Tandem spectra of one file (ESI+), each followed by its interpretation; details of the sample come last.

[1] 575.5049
43.0544 4 C3H7+
57.0703 13 C4H9+
67.0539 7 C5H7+
69.0707 2 C5H9+
71.0867 2
74.0963 3
81.0702 14 C6H9+
83.0844 5 C6H11+
85.1004 4 C6H13+
95.0857 11 C7H11+
105.0705 4 C8H9+
109.1011 12 C8H13+
123.1152 6
133.1000 2
137.1315 4 C10H17+
151.1480 3 C11H19+
177.1625 3
207.1714 2
239.2336 7
263.2350 9
319.2626 2 C21H35O2+
575.5021 100 precursor
Result: C37H67O4+; most likely C37H68O5 as [M+H-H2O]+. No structure assigned. Class: Glycerolipids.

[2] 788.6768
81.0706 5 C6H9+
85.1019 3
95.0849 5 C7H11+
109.1022 3
155.1416 3
229.1778 6
263.2384 11
337.2744 3
465.3883 2
489.3918 7 C31H53O4+
491.4077 100 C31H55O4+
492.4120 12
493.4190 6
494.4223 3
517.4244 3
519.4340 3
573.4868 3
599.5024 47 C39H67O4+
600.5063 10
601.5195 8 C39H69O4+
771.6476 9 C49H87O6+
788.6744 18 precursor
Result: triacylglycerol; TG 46:4; C49H86O6; [M+NH4]+. Sum composition; the individual chains are not resolved.

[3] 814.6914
43.0553 4
107.0879 5
113.0938 5
121.0996 7
257.2108 8 C15H29O3+
261.2226 16
263.2373 4 C18H31O+
337.2697 5
515.4026 6
517.4261 81 C33H57O4+
518.4242 9
519.4387 100 C33H59O4+
520.4448 12
521.4590 5
543.4437 8
597.4865 76 C39H65O4+
598.4906 9
599.5052 5
779.6520 5 C51H87O5+
797.6583 24
798.6671 11
814.6845 27 precursor
Result: [M+NH4]+ of TG 48:5, C51H88O6 (rule-based lipid annotation). Only the total of carbons and double bonds is known.

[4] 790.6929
60.0552 3
81.0692 5 C6H9+
99.1163 3
121.1009 3
245.2222 6
263.2364 10 C18H31O+
390.1498 7
491.4083 49 C31H55O4+
492.4083 12
493.4240 100 C31H57O4+
494.4266 10
519.4415 38 C33H59O4+
520.4441 7
545.4568 18 C35H61O4+
546.4598 6
547.4681 12
573.4853 55 C37H65O4+
574.4869 3
601.5173 28 C39H69O4+
602.5203 8
773.6612 6 C49H89O6+
790.6889 18 precursor
Result: Lipid: TG 46:3 (C49H88O6, [M+NH4]+).

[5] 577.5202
46.0654 3
55.0541 4 C4H7+
57.0694 8 C4H9+
67.0540 2 C5H7+
69.0702 8 C5H9+
71.0856 7 C5H11+
81.0705 6 C6H9+
83.0848 11 C6H11+
85.0996 8
86.1052 3
95.0854 8 C7H11+
97.1026 3
109.1006 9 C8H13+
121.1005 6 C9H13+
127.1121 3 C8H15O+
135.1176 4 C10H15+
151.1454 2
155.1778 2
239.2375 7 C16H31O+
265.2524 3 C18H33O+
491.9694 2
577.5175 100 precursor
Result: The ion is C37H69O4+. Class: Glycerolipids.

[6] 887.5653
245.2253 4
269.2254 4
287.2350 5
341.3051 19 C21H41O3+
343.2617 2
361.2740 2
627.5333 100 C41H71O4+
628.5389 17
Result: C47H84O13P+; most likely C47H83O13P as [M+H]+. No structure assigned. Class: Glycerophospholipids.

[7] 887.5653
245.2262 2
269.2259 6 C20H29+
341.3053 20 C21H41O3+
343.2594 2
627.5338 100 C41H71O4+
628.5349 15
Result: C47H84O13P+; most likely C47H83O13P as [M+H]+. No structure assigned. Class: Glycerophospholipids.

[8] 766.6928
43.0542 3
57.0709 3
69.0709 3
75.0435 3
86.0584 3
95.0853 10 C7H11+
135.1160 3
211.2041 6
237.2234 3
239.2379 2
467.4068 81
468.4153 11
493.4254 32 C31H57O4+
494.4296 3
495.4387 33 C31H59O4+
496.4417 6
521.4556 100 C33H61O4+
522.4572 12
549.4849 90 C35H65O4+
550.4885 11
577.5131 4
766.6921 15 precursor
Result: Lipid: TG 44:1 (C47H88O6, [M+NH4]+). Only the total of carbons and double bonds is known.

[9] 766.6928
43.0547 2
57.0705 4 C4H9+
86.0595 2
95.0851 3
97.0998 2
109.1002 3
265.2526 2
313.2737 2
467.4081 88 C29H55O4+
468.4093 9
493.4244 100 C31H57O4+
494.4268 16
495.4397 15 C31H59O4+
521.4558 28 C33H61O4+
522.4586 4
523.4747 7
549.4865 17 C35H65O4+
577.5185 58 C37H69O4+
578.5176 12
766.6916 9 precursor
Result: triacylglycerol; TG 44:1; C47H88O6; [M+NH4]+. Only the total of carbons and double bonds is known.

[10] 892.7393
81.0692 4 C6H9+
109.0992 5
135.1168 6 C10H15+
147.1151 5
247.1985 3
259.2073 3
261.2234 12
263.2332 4
278.2475 3
317.2442 4
335.2555 5
593.5253 3
595.4706 51 C39H63O4+
596.4709 6
597.4858 100 C39H65O4+
598.4901 20
599.4979 4
791.6202 3
857.6887 3
875.7083 31 C57H95O6+
876.7054 5 C56H94NO6+
892.7346 52 precursor
Result: [M+NH4]+ of TG 54:8, C57H94O6 (rule-based lipid annotation).

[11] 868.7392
55.0540 3
67.0541 6 C5H7+
95.0840 4
137.1331 3
243.2123 4
261.2212 6 C18H29O+
263.2352 4
311.2513 4
337.2754 4
571.4712 100 C37H63O4+
572.4759 10
573.4877 55 C37H65O4+
574.4891 8
575.4952 3
597.4857 50 C39H65O4+
598.4815 7 C38H64NO4+
599.5042 23 C39H67O4+
600.4968 3
833.6985 5 C55H93O5+
851.7088 38 C55H95O6+
852.7126 7
868.7349 62 precursor
Result: Level 3: TG 52:6 | C55H94O6 | [M+NH4]+. Only the total of carbons and double bonds is known.

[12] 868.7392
71.0842 5
81.0693 5 C6H9+
95.0853 7 C7H11+
121.1003 8 C9H13+
147.1165 6 C11H15+
163.1451 5
243.2101 10 C18H27+
261.2181 29
263.2368 10 C18H31O+
569.4536 6 C37H61O4+
571.4701 65 C37H63O4+
572.4771 10 C37H64O4+•
573.4863 100 C37H65O4+
574.4883 12
597.4856 74 C39H65O4+
598.4861 15
599.5005 19 C39H67O4+
600.5025 6
833.6976 5 C55H93O5+
851.7090 34 C55H95O6+
852.7074 14 C54H94NO6+
868.7365 51 precursor
Result: triacylglycerol; TG 52:6; C55H94O6; [M+NH4]+. Only the total of carbons and double bonds is known.

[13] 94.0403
40.0188 24 C2H2N+
52.0187 34 C3H2N+
67.0293 100 C3H3N2+
67.0524 7
78.0331 7
94.0401 41 precursor
Result: The ion is C4H4N3+. Possibly formed in the source.

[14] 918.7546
82.0722 10
90.9755 8
95.0874 10
109.1014 17 C8H13+
175.1495 9
187.1503 8
267.2115 22 C20H27+
283.2042 10 C20H27O+
285.2171 12
286.2241 8
337.2698 9
339.2874 12
597.4869 44 C39H65O4+
599.5003 97 C39H67O4+
600.5111 12
601.5168 10 C39H69O4+
607.4260 8
621.4878 43 C41H65O4+
622.4888 11
623.5039 18 C41H67O4+
901.7275 24 C59H97O6+
918.7528 100 precursor
Result: Level 3: TG 56:9 | C59H96O6 | [M+NH4]+. Only the total of carbons and double bonds is known.

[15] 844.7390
81.0714 3
95.0862 3
97.1000 3
237.2202 4
263.2358 5 C18H31O+
311.2567 2
481.4316 2
545.4550 8 C35H61O4+
547.4693 63 C35H63O4+
548.4737 12
573.4870 100 C37H65O4+
574.4875 17
575.5025 3
599.5043 2
601.5208 10 C39H69O4+
827.7030 7
828.7108 5
844.7372 25 precursor
Result: Lipid: TG 50:4 (C53H94O6, [M+NH4]+). Only the total of carbons and double bonds is known.

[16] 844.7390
81.0701 4
95.0855 2
97.1011 4 C7H13+
245.2262 4
263.2349 6
545.4540 20 C35H61O4+
546.4581 3
547.4715 100 C35H63O4+
548.4762 16
549.4830 3
573.4864 44 C37H65O4+
574.4893 14
575.5038 2
599.5031 32 C39H67O4+
600.5051 5
601.5167 12 C39H69O4+
602.5187 7
827.7106 16 C53H95O6+
828.7105 4
844.7357 34 precursor
Result: Lipid: TG 50:4 (C53H94O6, [M+NH4]+).

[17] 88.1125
41.0390 44 C3H5+
43.0546 32 C3H7+
44.0135 2
44.0502 13 C2H6N+
46.0657 100 C2H8N+
55.9346 9
55.9562 2
59.9310 3
60.0812 6 C3H10N+
88.1120 11 precursor
Result: C5H14N+; most likely C5H13N as [M+H]+. No structure assigned. Class: Organonitrogen compounds.
Candidates for C5H13N [M+H]+, with the chance of each: N-ethylpropan-1-amine, CCCNCC (0.16); N,N-dimethylpropan-1-amine, CCCN(C)C (0.08); N-ethylpropan-2-amine, CCNC(C)C (0.04); methanidyl-methyl-propan-2-ylazanium, [CH2-][NH+](C)C(C)C (0.03); not listed (0.69)

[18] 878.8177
85.1005 4
88.1130 2
93.0707 2
95.0846 5 C7H11+
109.0997 2
265.2465 2
339.2897 2
509.0736 2
551.5038 8 C35H67O4+
577.5166 100 C37H69O4+
578.5213 17
579.5311 77
580.5346 20
596.6028 2
604.9935 3
605.5491 99 C39H73O4+
606.5543 13
700.8853 2
878.8151 40 precursor
Result: [M+NH4]+ of TG 52:1, C55H104O6 (rule-based lipid annotation).

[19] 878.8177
57.0699 2
100.1112 3
577.5172 100 C37H69O4+
578.5208 17
579.5337 81 C37H71O4+
580.5370 10
605.5496 92 C39H73O4+
606.5515 18
878.8145 36 precursor
Result: triacylglycerol; TG 52:1; C55H104O6; [M+NH4]+. Only the total of carbons and double bonds is known.

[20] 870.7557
57.0691 2
67.0547 2
81.0702 3
109.0991 3
123.1155 4
161.1293 2
237.2189 3
263.2334 7
311.2578 3
571.4713 8 C37H63O4+
573.4870 100 C37H65O4+
574.4907 18
599.5016 49 C39H67O4+
600.5073 16
853.7241 18 C55H97O6+
854.7254 10 C54H96NO6+
870.7512 35 precursor
Result: [M+NH4]+ of TG 52:5, C55H96O6 (rule-based lipid annotation). Only the total of carbons and double bonds is known.

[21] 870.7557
81.0693 3
95.0855 3
237.2194 2
261.2204 4
263.2352 6
311.2581 3
337.2722 3
571.4698 6 C37H63O4+
573.4863 100 C37H65O4+
574.4882 16
575.5015 5 C37H67O4+
599.5027 64 C39H67O4+
600.5072 10
853.7257 25 C55H97O6+
854.7283 5
870.7520 36 precursor
Result: Lipid: TG 52:5 (C55H96O6, [M+NH4]+).

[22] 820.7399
46.0655 2
83.0858 5 C6H11+
111.1168 4
135.1168 4 C10H15+
183.1722 3
265.2509 4
266.2534 2
339.2814 2
521.4543 100 C33H61O4+
522.4595 13
523.4722 3
547.4711 22 C35H63O4+
549.4873 79 C35H65O4+
550.4951 10
575.5013 51 C37H67O4+
576.5049 13
603.5322 24 C39H71O4+
604.5350 3
647.2520 2
820.7352 23 precursor
Result: triacylglycerol; TG 48:2; C51H94O6; [M+NH4]+.

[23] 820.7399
521.4553 100 C33H61O4+
522.4579 10
547.4709 47 C35H63O4+
548.4745 7
549.4871 53 C35H65O4+
550.4910 7
575.5026 21 C37H67O4+
576.5043 3
577.5182 19 C37H69O4+
578.5187 5
603.5338 25 C39H71O4+
604.5354 5
803.7108 3
820.7358 23 precursor
Result: triacylglycerol; TG 48:2; C51H94O6; [M+NH4]+.

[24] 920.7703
57.0335 3
79.0542 4 C6H7+
119.0849 5 C9H11+
121.0992 4
159.1174 6 C12H15+
173.1298 3
175.1475 5 C13H19+
203.1806 16
245.2234 5
269.2280 16
287.2384 17
295.2002 3
337.2713 8
549.4613 3
599.5005 100 C39H67O4+
600.5084 14 C39H68O4+•
601.5148 4
623.5010 54 C41H67O4+
885.7213 5
903.7418 17 C59H99O6+
904.7479 12 C59H100O6+•
920.7655 58 precursor
Result: Level 3: TG 56:8 | C59H98O6 | [M+NH4]+.

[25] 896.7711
261.2181 2
263.2368 4 C18H31O+
337.2742 4
597.4892 5 C39H65O4+
599.5020 100 C39H67O4+
600.5074 16
601.5180 2
879.7405 23 C57H99O6+
880.7433 7
896.7669 35 precursor
Result: [M+NH4]+ of TG 54:6, C57H98O6 (rule-based lipid annotation). Sum composition; the individual chains are not resolved.

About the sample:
Sample origin: Homo sapiens
Instrument: 6545 Q-TOF LC/MS
Dose: 10 uL injection
Title: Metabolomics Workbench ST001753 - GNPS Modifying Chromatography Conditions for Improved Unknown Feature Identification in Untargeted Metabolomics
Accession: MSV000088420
